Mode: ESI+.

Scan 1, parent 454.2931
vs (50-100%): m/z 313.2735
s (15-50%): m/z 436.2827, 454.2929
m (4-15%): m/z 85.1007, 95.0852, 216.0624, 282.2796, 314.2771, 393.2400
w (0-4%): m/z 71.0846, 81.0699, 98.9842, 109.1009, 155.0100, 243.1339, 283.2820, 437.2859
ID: Level 3: LPE 16:0 | C21H44NO7P | [M+H]+. The spectrum gives chain length, not branching or attachment site. RT 11.6 min.
Annotated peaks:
m/z 454.2929 C21H45NO7P+ (precursor)
m/z 436.2827 C21H43NO6P+ (H2O lost)
m/z 393.2400 C19H38O6P+ (C2H7NO lost)
m/z 313.2735 C19H37O3+ (C2H8NO4P lost)
m/z 282.2796 C18H36NO+ (C3H9O6P lost)
m/z 216.0624 C5H15NO6P+
m/z 95.0852 C7H11+
m/z 85.1007 C6H13+

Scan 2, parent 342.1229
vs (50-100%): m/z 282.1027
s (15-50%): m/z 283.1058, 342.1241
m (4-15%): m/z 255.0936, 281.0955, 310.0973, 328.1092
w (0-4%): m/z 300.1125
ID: C21H16N3O2+; most likely C21H15N3O2 as [M+H]+. No structure assigned. (p = 0.96). RT 8.6 min.
Annotated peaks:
m/z 342.1241 C21H16N3O2+ (precursor)
m/z 328.1092 C20H14N3O2+ (CH2 lost)
m/z 310.0973 C20H12N3O+ (CH4O lost)
m/z 282.1027 C19H12N3+ (C2H4O2 lost)
Candidates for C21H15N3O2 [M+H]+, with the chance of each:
COC(=O)c1cc2c([nH]c3ccccc32)c(-c2c[nH]c3ccccc23)n1, p=45%
COC(=O)c1cc2c([nH]c3ccccc32)c(-c2cc3ccccc3[nH]2)n1, p=17%
not listed, p=38%

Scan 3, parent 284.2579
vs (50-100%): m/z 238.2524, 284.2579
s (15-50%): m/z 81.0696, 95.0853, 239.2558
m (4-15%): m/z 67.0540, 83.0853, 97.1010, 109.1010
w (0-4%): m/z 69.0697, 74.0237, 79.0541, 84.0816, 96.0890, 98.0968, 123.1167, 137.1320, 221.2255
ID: C17H34NO2+; most likely C17H33NO2 as [M+H]+. No structure assigned. (p = 0.96). RT 10.6 min.
Annotated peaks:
m/z 284.2579 C17H34NO2+ (precursor)
m/z 238.2524 C16H32N+ (CH2O2 lost)
m/z 109.1010 C8H13+ (C9H21NO2 lost)
m/z 97.1010 C7H13+ (C10H21NO2 lost)
m/z 95.0853 C7H11+ (C10H23NO2 lost)
m/z 83.0853 C6H11+
m/z 81.0696 C6H9+
m/z 67.0540 C5H7+
Candidates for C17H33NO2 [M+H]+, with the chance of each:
CCCCCCCCCCCC1CCCC(C(=O)O)N1 (in silico), p=9%
CCCCCCC=CCCCCCCCC(N)C(=O)O (in silico), p=8%
5-dodecylpyrrolidine-2-carboxylic acid, CCCCCCCCCCCCC1CCC(C(=O)O)N1, p=8%
not listed, p=75%

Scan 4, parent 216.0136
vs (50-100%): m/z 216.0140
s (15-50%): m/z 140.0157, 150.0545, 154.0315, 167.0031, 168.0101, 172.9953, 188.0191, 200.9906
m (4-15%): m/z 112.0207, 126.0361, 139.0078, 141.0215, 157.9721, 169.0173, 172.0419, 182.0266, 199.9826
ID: C8H10NO2S2+; most likely C8H9NO2S2 as [M+H]+. No structure assigned. Class: Organooxygen compounds. (p = 0.94). RT 5.1 min.
Annotated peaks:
m/z 216.0140 C8H10NO2S2+ (precursor)
m/z 200.9906 C7H7NO2S2+•
m/z 199.9826 C7H6NO2S2+ (CH4 lost)
m/z 188.0191 C7H10NOS2+ (CO lost)
m/z 182.0266 C8H8NO2S+ (H2S lost)
m/z 172.9953 C6H7NOS2+•
m/z 172.0419 C7H10NO2S+ (CS lost)
m/z 169.0173 C7H7NO2S+•
m/z 168.0101 C7H6NO2S+ (CH4S lost)
m/z 167.0031 C7H5NO2S+•
m/z 157.9721 C5H4NOS2+ (C3H6O lost)
m/z 154.0315 C7H8NOS+ (CH2OS lost)
m/z 150.0545 C8H8NO2+ (H2S2 lost)
m/z 140.0157 C6H6NOS+ (C2H4OS lost)
m/z 139.0078 C6H5NOS+•
m/z 126.0361 C6H8NS+ (C2H2O2S lost)
m/z 112.0207 C5H6NS+ (C3H4O2S lost)
Candidates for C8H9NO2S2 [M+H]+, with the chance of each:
CSC1=CC(=O)C(N)=C(SC)C1=O (in silico), p=8%
CSC1=C(SC)C(=O)C(N)=CC1=O (in silico), p=7%
not listed, p=85%

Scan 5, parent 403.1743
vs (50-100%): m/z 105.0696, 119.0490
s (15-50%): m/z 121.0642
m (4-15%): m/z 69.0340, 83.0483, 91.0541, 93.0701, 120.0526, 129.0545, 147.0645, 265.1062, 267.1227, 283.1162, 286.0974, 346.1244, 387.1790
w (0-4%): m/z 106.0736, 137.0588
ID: C22H27O7+; most likely C22H26O7 as [M+H]+. No structure assigned. Class: Benzene and substituted derivatives. (p = 0.96). RT 9.2 min.
Annotated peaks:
m/z 283.1162 C14H19O6+ (C8H8O lost)
m/z 267.1227 C14H19O5+ (C8H8O2 lost)
m/z 265.1062 C14H17O5+ (C8H10O2 lost)
m/z 147.0645 C6H11O4+
m/z 129.0545 C6H9O3+
m/z 121.0642 C8H9O+
m/z 119.0490 C8H7O+
m/z 105.0696 C8H9+
m/z 93.0701 C7H9+
m/z 91.0541 C7H7+
m/z 83.0483 C5H7O+
m/z 69.0340 C4H5O+
Candidates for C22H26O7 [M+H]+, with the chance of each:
Cc1ccc(C2OC3COC(c4ccc(CO)cc4)OC3C(C(O)CO)O2)cc1 (in silico), p=6%
Cc1ccc(C2OCC3OC(c4ccc(CO)cc4)OC(C(O)CO)C3O2)cc1 (in silico), p=4%
Cc1ccc(C(=O)OCC(O)C(O)C(O)C2COC(c3ccc(C)cc3)O2)cc1 (in silico), p=4%
not listed, p=86%

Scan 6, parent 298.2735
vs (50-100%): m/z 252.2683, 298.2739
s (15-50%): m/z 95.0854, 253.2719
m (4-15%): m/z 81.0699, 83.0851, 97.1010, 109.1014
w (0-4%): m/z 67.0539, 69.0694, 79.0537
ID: C18H36NO2+; most likely C18H35NO2 as [M+H]+. No structure assigned. (p = 0.95). RT 11.2 min.
Annotated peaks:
m/z 298.2739 C18H36NO2+ (precursor)
m/z 252.2683 C17H34N+ (CH2O2 lost)
m/z 109.1014 C8H13+ (C10H23NO2 lost)
m/z 97.1010 C7H13+
m/z 95.0854 C7H11+
m/z 83.0851 C6H11+
m/z 81.0699 C6H9+
Candidates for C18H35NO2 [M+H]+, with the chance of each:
2-aminooctadec-9-enoic acid, CCCCCCCCC=CCCCCCCC(N)C(=O)O, p=41%
6-dodecylpiperidine-2-carboxylic acid, CCCCCCCCCCCCC1CCCC(C(=O)O)N1, p=6%
not listed, p=53%

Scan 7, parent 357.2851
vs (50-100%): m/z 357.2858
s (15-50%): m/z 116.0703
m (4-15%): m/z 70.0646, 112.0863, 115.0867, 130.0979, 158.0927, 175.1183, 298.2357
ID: C18H36N4O3, [M+H]+: Arg-C12:0 or an isomer (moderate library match). CCCCCCCCCCCC(=O)NC(CCCN=C(N)N)C(=O)O Chain, branch and double-bond positions are not determined. Belongs to Carboxylic acids and derivatives. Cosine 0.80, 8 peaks. RT 9.1 min.
Annotated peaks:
m/z 357.2858 C18H37N4O3+ (precursor)
m/z 298.2357 C17H32NO3+ (CH5N3 lost)
m/z 175.1183 C6H15N4O2+ (C12H22O lost)
m/z 158.0927 C6H12N3O2+ (C12H25NO lost)
m/z 130.0979 C5H12N3O+
m/z 116.0703 C5H10NO2+
m/z 115.0867 C5H11N2O+
m/z 112.0863 C5H10N3+
m/z 70.0646 C4H8N+

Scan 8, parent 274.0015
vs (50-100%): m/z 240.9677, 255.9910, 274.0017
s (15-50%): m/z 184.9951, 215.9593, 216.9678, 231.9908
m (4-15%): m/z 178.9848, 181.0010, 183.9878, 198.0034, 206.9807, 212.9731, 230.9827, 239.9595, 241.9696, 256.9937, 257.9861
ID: Neutral formula C10H11NO2S3 ([M+H]+); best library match 7-hydroxy-5,8-bis(methylsulanyl)-4H-1,4-benzothiazin-3-one, SMILES CSc1cc(O)c(SC)c2c1NC(=O)CS2. Stereochemistry is not determined. (Benzothiazines). RT 6.7 min.
Annotated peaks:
m/z 274.0017 C10H12NO2S3+ (precursor)
m/z 255.9910 C10H10NOS3+ (H2O lost)
m/z 240.9677 C9H7NOS3+•
m/z 239.9595 C9H6NOS3+ (CH6O lost)
m/z 231.9908 C8H10NOS3+ (C2H2O lost)
m/z 216.9678 C7H7NOS3+•
m/z 215.9593 C7H6NOS3+ (C3H6O lost)
m/z 212.9731 C8H7NS3+•
m/z 198.0034 C8H8NOS2+ (C2H4OS lost)
m/z 184.9951 C7H7NOS2+•
m/z 183.9878 C7H6NOS2+ (C3H6OS lost)
m/z 181.0010 C8H7NS2+•

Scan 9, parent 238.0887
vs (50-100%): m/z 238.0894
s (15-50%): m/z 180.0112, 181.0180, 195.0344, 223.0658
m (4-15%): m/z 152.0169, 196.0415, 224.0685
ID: Best formula C12H15NO2S as [M+H]+; not identified further. RT 8.8 min.
Annotated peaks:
m/z 238.0894 C12H16NO2S+ (precursor)
m/z 223.0658 C11H13NO2S+•
m/z 196.0415 C9H10NO2S+ (C3H6 lost)
m/z 195.0344 C9H9NO2S+•
m/z 181.0180 C8H7NO2S+•
m/z 180.0112 C8H6NO2S+ (C4H10 lost)
m/z 152.0169 C7H6NOS+ (C5H10O lost)

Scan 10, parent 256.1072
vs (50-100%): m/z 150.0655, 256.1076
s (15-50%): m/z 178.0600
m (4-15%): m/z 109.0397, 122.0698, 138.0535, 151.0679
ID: C14H14N3O2+; most likely C14H13N3O2 as [M+H]+. No structure assigned. (p = 0.96). RT 4.8 min.
Annotated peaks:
m/z 256.1076 C14H14N3O2+ (precursor)
m/z 178.0600 C8H8N3O2+ (C6H6 lost)
m/z 150.0655 C7H8N3O+ (C7H6O lost)
m/z 138.0535 C7H8NO2+ (C7H6N2 lost)
m/z 122.0698 C6H8N3+ (C8H6O2 lost)
m/z 109.0397 C5H5N2O+ (C9H9NO lost)

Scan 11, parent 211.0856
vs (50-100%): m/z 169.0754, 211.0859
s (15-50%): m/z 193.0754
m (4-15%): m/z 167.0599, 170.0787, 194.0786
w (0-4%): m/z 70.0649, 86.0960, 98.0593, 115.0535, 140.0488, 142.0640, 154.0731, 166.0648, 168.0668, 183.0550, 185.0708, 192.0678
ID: Neutral formula C13H10N2O ([M+H]+); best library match 1-acetyl beta carboline, SMILES CC(=O)c1nccc2c1[nH]c1ccccc12. A positional isomer or stereoisomer could give the same spectrum. Compound class: Alkaloids and derivatives > Harmala alkaloids. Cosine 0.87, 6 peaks. RT 7.7 min.
Annotated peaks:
m/z 211.0859 C13H11N2O+ (precursor)
m/z 193.0754 C13H9N2+ (H2O lost)
m/z 185.0708 C11H9N2O+ (C2H2 lost)
m/z 169.0754 C11H9N2+ (C2H2O lost)
m/z 167.0599 C11H7N2+ (C2H4O lost)
m/z 166.0648 C12H8N+ (CH3NO lost)

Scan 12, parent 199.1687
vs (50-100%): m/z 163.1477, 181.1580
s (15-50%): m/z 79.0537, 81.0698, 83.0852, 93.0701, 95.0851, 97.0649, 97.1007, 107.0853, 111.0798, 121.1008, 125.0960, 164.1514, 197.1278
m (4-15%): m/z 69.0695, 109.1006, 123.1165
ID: Composition C12H23O2+; not identified further. Class: Lactones. (p = 1.00). RT 11.6 min.
Annotated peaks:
m/z 181.1580 C12H21O+ (H2O lost)
m/z 163.1477 C12H19+ (2 H2O lost)
m/z 125.0960 C8H13O+ (C4H10O lost)
m/z 123.1165 C9H15+ (C3H8O2 lost)
m/z 121.1008 C9H13+ (C3H10O2 lost)
m/z 111.0798 C7H11O+ (C5H12O lost)
m/z 109.1006 C8H13+ (C4H10O2 lost)
m/z 107.0853 C8H11+ (C4H12O2 lost)
m/z 97.1007 C7H13+ (C5H10O2 lost)
m/z 97.0649 C6H9O+ (C6H14O lost)
m/z 95.0851 C7H11+ (C5H12O2 lost)
m/z 93.0701 C7H9+ (C5H14O2 lost)
m/z 83.0852 C6H11+ (C6H12O2 lost)
m/z 81.0698 C6H9+ (C6H14O2 lost)
m/z 79.0537 C6H7+ (C6H16O2 lost)
m/z 69.0695 C5H9+ (C7H14O2 lost)

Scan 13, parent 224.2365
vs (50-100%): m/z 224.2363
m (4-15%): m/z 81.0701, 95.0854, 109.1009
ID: Composition C15H30N+; not identified further. (p = 1.00). RT 9.9 min.
Annotated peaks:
m/z 224.2363 C15H30N+ (precursor)
m/z 109.1009 C8H13+ (C7H17N lost)
m/z 95.0854 C7H11+ (C8H19N lost)
m/z 81.0701 C6H9+ (C9H21N lost)

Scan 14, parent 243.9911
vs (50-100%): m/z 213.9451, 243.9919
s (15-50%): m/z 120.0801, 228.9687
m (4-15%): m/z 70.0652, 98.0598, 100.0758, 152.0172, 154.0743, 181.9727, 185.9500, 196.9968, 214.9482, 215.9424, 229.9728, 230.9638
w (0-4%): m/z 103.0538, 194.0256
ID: C9H10NOS3+; most likely C9H9NOS3 as [M+H]+. No structure assigned. (p = 0.98). RT 7.6 min.
Annotated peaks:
m/z 243.9919 C9H10NOS3+ (precursor)
m/z 228.9687 C8H7NOS3+•
m/z 213.9451 C7H4NOS3+ (C2H6 lost)
m/z 185.9500 C6H4NS3+ (C3H6O lost)
m/z 181.9727 C7H4NOS2+ (C2H6S lost)
m/z 152.0172 C7H6NOS+ (C2H4S2 lost)
m/z 120.0801 C8H10N+ (COS3 lost)
m/z 98.0598 C5H8NO+ (C4H2S3 lost)
Candidates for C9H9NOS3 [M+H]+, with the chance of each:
CSc1nc2ccc(O)c(SC)c2s1 (in silico), p=8%
CSc1cc(O)c2nc(SC)sc2c1 (in silico), p=5%
CSc1nc2c(SC)cc(O)cc2s1 (in silico), p=3%
not listed, p=84%

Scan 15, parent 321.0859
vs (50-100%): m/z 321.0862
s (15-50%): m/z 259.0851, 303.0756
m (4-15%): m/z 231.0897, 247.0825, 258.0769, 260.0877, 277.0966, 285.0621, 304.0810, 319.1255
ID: C18H13N2O4+; most likely C18H12N2O4 as [M+H]+. No structure assigned. (p = 0.97). RT 5.9 min.
Annotated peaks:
m/z 321.0862 C18H13N2O4+ (precursor)
m/z 303.0756 C18H11N2O3+ (H2O lost)
m/z 277.0966 C17H13N2O2+ (CO2 lost)
m/z 259.0851 C17H11N2O+ (CH2O3 lost)
m/z 231.0897 C16H11N2+ (C2H2O4 lost)

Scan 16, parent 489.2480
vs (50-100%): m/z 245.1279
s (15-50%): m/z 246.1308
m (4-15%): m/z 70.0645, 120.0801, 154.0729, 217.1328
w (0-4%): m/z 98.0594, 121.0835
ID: Composition C28H33N4O4+; not identified further. Class: Carboxylic acids and derivatives. (p = 1.00). RT 4.6 min.
Annotated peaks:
m/z 245.1279 C14H17N2O2+
m/z 217.1328 C13H17N2O+
m/z 120.0801 C8H10N+
m/z 70.0645 C4H8N+

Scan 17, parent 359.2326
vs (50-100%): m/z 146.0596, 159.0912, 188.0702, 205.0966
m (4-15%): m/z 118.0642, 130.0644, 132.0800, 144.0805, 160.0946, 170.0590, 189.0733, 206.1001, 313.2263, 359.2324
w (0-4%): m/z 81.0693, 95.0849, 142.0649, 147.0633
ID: C21H30N2O3, seen as [M+H]+. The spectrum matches C10:0 N-Acyl Tryptophan, CCCCCCCCCC(=O)NC(Cc1c[nH]c2ccccc12)C(=O)O (MSI level 2). Isomers are not excluded. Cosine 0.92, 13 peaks. RT 11.1 min.
Annotated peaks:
m/z 359.2324 C21H31N2O3+ (precursor)
m/z 313.2263 C20H29N2O+ (CH2O2 lost)
m/z 205.0966 C11H13N2O2+ from *NC(Cc1c[nH]c2ccccc12)C(=O)O
m/z 188.0702 C11H10NO2+ from *C(Cc1c[nH]c2ccccc12)C(=O)O
m/z 170.0590 C11H8NO+ (C10H23NO2 lost)
m/z 159.0912 C10H11N2+ tryptophan immonium
m/z 146.0596 C9H8NO+
m/z 144.0805 C10H10N+
m/z 132.0800 C9H10N+ from *Cc1c[nH]c2ccccc12
m/z 130.0644 C9H8N+ indolylmethyl (quinolinium)
m/z 118.0642 C8H8N+ from *c1c[nH]c2ccccc12
m/z 95.0849 C7H11+
m/z 81.0693 C6H9+

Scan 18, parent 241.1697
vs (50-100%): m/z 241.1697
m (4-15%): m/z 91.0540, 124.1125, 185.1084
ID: C16H21N2+; most likely C16H20N2 as [M+H]+. No structure assigned. (p = 0.98). RT 6.2 min.
Annotated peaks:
m/z 241.1697 C16H21N2+ (precursor)
m/z 124.1125 C8H14N+ (C8H7N lost)
m/z 91.0540 C7H7+ (C9H14N2 lost)
Candidates, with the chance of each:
Benzathine, c1ccc(CNCCNCc2ccccc2)cc1 as [M+H]+, p=37%
1-benzyl-N-tert-butylpyridin-1-ium-4-amine, CC(C)(C)Nc1cc[n+](Cc2ccccc2)cc1 as [M]+, p=5%
not listed, p=58%

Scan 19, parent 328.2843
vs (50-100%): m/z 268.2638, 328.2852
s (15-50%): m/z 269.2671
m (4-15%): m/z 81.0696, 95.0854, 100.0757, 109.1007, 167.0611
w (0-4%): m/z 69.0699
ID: Composition C19H38NO3+; not identified further. (p = 1.00). RT 10.4 min.
Annotated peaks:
m/z 328.2852 C19H38NO3+ (precursor)
m/z 268.2638 C17H34NO+ (C2H4O2 lost)
m/z 109.1007 C8H13+
m/z 100.0757 C5H10NO+
m/z 95.0854 C7H11+
m/z 81.0696 C6H9+
m/z 69.0699 C5H9+

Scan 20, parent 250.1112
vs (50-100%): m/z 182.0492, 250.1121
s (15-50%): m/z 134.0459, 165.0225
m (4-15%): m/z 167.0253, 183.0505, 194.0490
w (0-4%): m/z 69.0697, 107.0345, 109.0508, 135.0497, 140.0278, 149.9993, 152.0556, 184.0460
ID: C11H16N5S+; most likely C11H15N5S as [M+H]+. No structure assigned. Class: Imidazopyrimidines. (p = 0.98). RT 7.2 min.
Annotated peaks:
m/z 250.1121 C11H16N5S+ (precursor)
m/z 194.0490 C7H8N5S+ (C4H8 lost)
m/z 182.0492 C6H8N5S+ (C5H8 lost)
m/z 165.0225 C6H5N4S+ (C5H11N lost)
m/z 134.0459 C5H4N5+ (C6H12S lost)
Candidates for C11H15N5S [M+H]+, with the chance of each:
N-(3-methylbut-2-enyl)-2-methylsulfanyl-7H-purin-6-amine, CSc1nc(NCC=C(C)C)c2[nH]cnc2n1, p=34%
not listed, p=66%

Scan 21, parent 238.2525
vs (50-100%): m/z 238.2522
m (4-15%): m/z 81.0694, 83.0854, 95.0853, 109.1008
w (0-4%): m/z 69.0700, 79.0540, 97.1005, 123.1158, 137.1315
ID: Composition C16H32N+; not identified further. (p = 1.00). RT 10.6 min.
Annotated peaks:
m/z 238.2522 C16H32N+ (precursor)
m/z 137.1315 C10H17+ (C6H15N lost)
m/z 123.1158 C9H15+ (C7H17N lost)
m/z 109.1008 C8H13+ (C8H19N lost)
m/z 97.1005 C7H13+ (C9H19N lost)
m/z 95.0853 C7H11+ (C9H21N lost)
m/z 83.0854 C6H11+ (C10H21N lost)
m/z 81.0694 C6H9+ (C10H23N lost)
m/z 79.0540 C6H7+ (C10H25N lost)
m/z 69.0700 C5H9+ (C11H23N lost)

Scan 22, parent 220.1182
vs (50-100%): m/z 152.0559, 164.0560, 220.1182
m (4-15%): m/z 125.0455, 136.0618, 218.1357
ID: C10H14N5O+; most likely C10H13N5O as [M+H]+. No structure assigned. (p = 0.99). RT 4.6 min.
Annotated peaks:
m/z 220.1182 C10H14N5O+ (precursor)
m/z 164.0560 C6H6N5O+ (C4H8 lost)
m/z 152.0559 C5H6N5O+ (C5H8 lost)
m/z 136.0618 C5H6N5+ (C5H8O lost)
m/z 125.0455 C4H5N4O+ (C6H9N lost)
Candidates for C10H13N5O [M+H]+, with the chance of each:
8-oxo-isopentenyladenine, CC(C)=CCNc1ncnc2[nH]c(=O)[nH]c12, p=42%
6-(3-methylbut-2-enylimino)-3,5-dihydropurin-2-one, CC(C)=CCN=C1NC(=O)NC2=NC=NC21, p=18%
not listed, p=40%

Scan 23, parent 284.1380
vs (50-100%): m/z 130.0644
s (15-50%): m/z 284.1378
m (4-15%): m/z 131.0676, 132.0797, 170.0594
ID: [M+H]+ of C16H17N3O2: cyclo(L-Trp-L-Pro), O=C1NC(Cc2c[nH]c3ccccc23)C(=O)N2CCCC12, or an isomer much like it. Class: Carboxylic acids and derivatives. (p = 0.98). RT 4.7 min.
Annotated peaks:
m/z 284.1378 C16H18N3O2+ (precursor)
m/z 170.0594 C11H8NO+ (C5H10N2O lost)
m/z 132.0797 C9H10N+ (C7H8N2O2 lost)
m/z 130.0644 C9H8N+ (C7H10N2O2 lost)
Candidates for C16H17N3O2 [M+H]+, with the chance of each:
cyclo(L-Trp-L-Pro), O=C1NC(Cc2c[nH]c3ccccc23)C(=O)N2CCCC12, p=98%
not listed, p=2%

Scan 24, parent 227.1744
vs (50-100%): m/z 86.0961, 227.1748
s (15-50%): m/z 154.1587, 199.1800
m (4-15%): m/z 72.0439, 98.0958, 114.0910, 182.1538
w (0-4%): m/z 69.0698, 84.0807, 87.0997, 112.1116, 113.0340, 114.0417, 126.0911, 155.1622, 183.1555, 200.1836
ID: Composition C12H23N2O2+; not identified further. Class: Carboxylic acids and derivatives. (p = 1.00). RT 5.8 min.
Annotated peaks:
m/z 227.1748 C12H23N2O2+ (precursor)
m/z 199.1800 C11H23N2O+ (CO lost)
m/z 182.1538 C11H20NO+ (CH3NO lost)
m/z 154.1587 C10H20N+ (C2H3NO2 lost)
m/z 114.0910 C6H12NO+ (C6H11NO lost)
m/z 98.0958 C6H12N+ (C6H11NO2 lost)
m/z 86.0961 C5H12N+ (C7H11NO2 lost)
m/z 72.0439 C3H6NO+ (C9H17NO lost)

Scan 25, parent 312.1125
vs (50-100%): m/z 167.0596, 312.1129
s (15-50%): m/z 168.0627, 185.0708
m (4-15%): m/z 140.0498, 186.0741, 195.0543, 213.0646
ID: C20H14N3O+; most likely C20H13N3O as [M+H]+. No structure assigned. (p = 0.99). RT 10.0 min.
Annotated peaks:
m/z 312.1129 C20H14N3O+ (precursor)
m/z 195.0543 C12H7N2O+ (C8H7N lost)
m/z 185.0708 C11H9N2O+ (C9H5N lost)
m/z 167.0596 C11H7N2+ (C9H7NO lost)
m/z 140.0498 C10H6N+ (C10H8N2O lost)
Candidates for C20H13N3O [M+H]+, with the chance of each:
(1H-Indol-3-yl)(9H-pyrido[3,4-b]indol-1-yl)methanone, O=C(c1c[nH]c2ccccc12)c1nccc2c1[nH]c1ccccc12, p=50%
Marinoquinoline F, O=C(c1c[nH]c2ccccc12)c1nc2ccccc2c2cc[nH]c12, p=12%
not listed, p=38%

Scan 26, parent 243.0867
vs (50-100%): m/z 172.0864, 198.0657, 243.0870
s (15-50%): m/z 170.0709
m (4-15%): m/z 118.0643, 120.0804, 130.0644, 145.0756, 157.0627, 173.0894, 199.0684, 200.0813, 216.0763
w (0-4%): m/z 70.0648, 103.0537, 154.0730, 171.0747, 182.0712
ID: [M+H]+, C12H10N4O2, Cc1cc2nc3[nH]c(=O)[nH]c(=O)c3nc2cc1C, lumichrome [level 2] Isomers are not excluded. (Organoheterocyclic compounds / Pteridines and derivatives). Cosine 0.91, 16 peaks. RT 5.4 min.
Annotated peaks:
m/z 243.0870 C12H11N4O2+ (precursor)
m/z 216.0763 C11H10N3O2+ (HCN lost)
m/z 200.0813 C11H10N3O+ (HNCO lost)
m/z 198.0657 C11H8N3O+ (CH3NO lost)
m/z 182.0712 C11H8N3+ (CH3NO2 lost)
m/z 172.0864 C10H10N3+ (C2HNO2 lost)
m/z 170.0709 C10H8N3+ (C2H3NO2 lost)
m/z 145.0756 C9H9N2+ (C3H2N2O2 lost)
m/z 130.0644 C9H8N+ (C3H3N3O2 lost)
m/z 118.0643 C8H8N+ (C4H3N3O2 lost)
m/z 103.0537 C8H7+ (C4H4N4O2 lost)

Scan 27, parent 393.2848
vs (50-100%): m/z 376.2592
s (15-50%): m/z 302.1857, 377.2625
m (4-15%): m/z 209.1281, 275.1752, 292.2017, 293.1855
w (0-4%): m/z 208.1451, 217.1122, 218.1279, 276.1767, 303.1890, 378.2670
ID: Composition C21H37N4O3+; not identified further. Class: Benzene and substituted derivatives. (p = 0.97). RT 9.5 min.
Annotated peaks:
m/z 376.2592 C21H34N3O3+ (NH3 lost)
m/z 302.1857 C19H26O3+•
m/z 293.1855 C16H25N2O3+ (C5H12N2 lost)
m/z 292.2017 C16H26N3O2+ (C5H11NO lost)
m/z 275.1752 C16H23N2O2+ (C5H14N2O lost)
m/z 209.1281 C11H17N2O2+ (C10H20N2O lost)

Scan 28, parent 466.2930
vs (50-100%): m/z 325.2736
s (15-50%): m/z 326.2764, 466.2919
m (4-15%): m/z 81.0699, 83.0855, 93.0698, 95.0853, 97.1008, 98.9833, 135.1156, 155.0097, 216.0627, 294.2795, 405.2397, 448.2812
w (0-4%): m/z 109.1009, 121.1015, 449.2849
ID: LPE 17:1, C22H44NO7P, [M+H]+; lysophosphatidylethanolamine by its class-specific fragments. RT 11.4 min.
Annotated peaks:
m/z 466.2919 C22H45NO7P+ (precursor)
m/z 448.2812 C22H43NO6P+ (H2O lost)
m/z 405.2397 C20H38O6P+ (C2H7NO lost)
m/z 325.2736 C20H37O3+ (C2H8NO4P lost)
m/z 294.2795 C19H36NO+ (C3H9O6P lost)
m/z 216.0627 C5H15NO6P+
m/z 155.0097 C3H8O5P+
m/z 135.1156 C10H15+
m/z 98.9833 H4O4P+
m/z 97.1008 C7H13+
m/z 95.0853 C7H11+
m/z 93.0698 C7H9+
m/z 83.0855 C6H11+
m/z 81.0699 C6H9+

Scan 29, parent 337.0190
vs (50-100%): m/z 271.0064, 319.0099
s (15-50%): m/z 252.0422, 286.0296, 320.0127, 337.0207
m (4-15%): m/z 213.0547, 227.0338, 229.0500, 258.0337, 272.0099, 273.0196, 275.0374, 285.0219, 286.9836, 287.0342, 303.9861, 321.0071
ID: C15H13O5S2+; most likely C15H12O5S2 as [M+H]+. No structure assigned. (p = 0.93). RT 8.5 min.
Annotated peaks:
m/z 337.0207 C15H13O5S2+ (precursor)
m/z 319.0099 C15H11O4S2+ (H2O lost)
m/z 286.0296 C15H10O4S+•
m/z 275.0374 C14H11O4S+ (CH2OS lost)
m/z 273.0196 C14H9O4S+ (CH4OS lost)
m/z 252.0422 C15H8O4+•
m/z 229.0500 C13H9O4+ (C2H4OS2 lost)
m/z 227.0338 C13H7O4+ (C2H6OS2 lost)
m/z 213.0547 C13H9O3+ (C2H4O2S2 lost)

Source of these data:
Source: Burkholderia
Acquired on: impact
Time: 48 h
Extract: ethyl acetate
Medium: LB
Strain: Burkholderia cenocepacia C5424
Project: Burkholderia trimethoprim LB
Keywords: Burkholderia, Trimethoprim
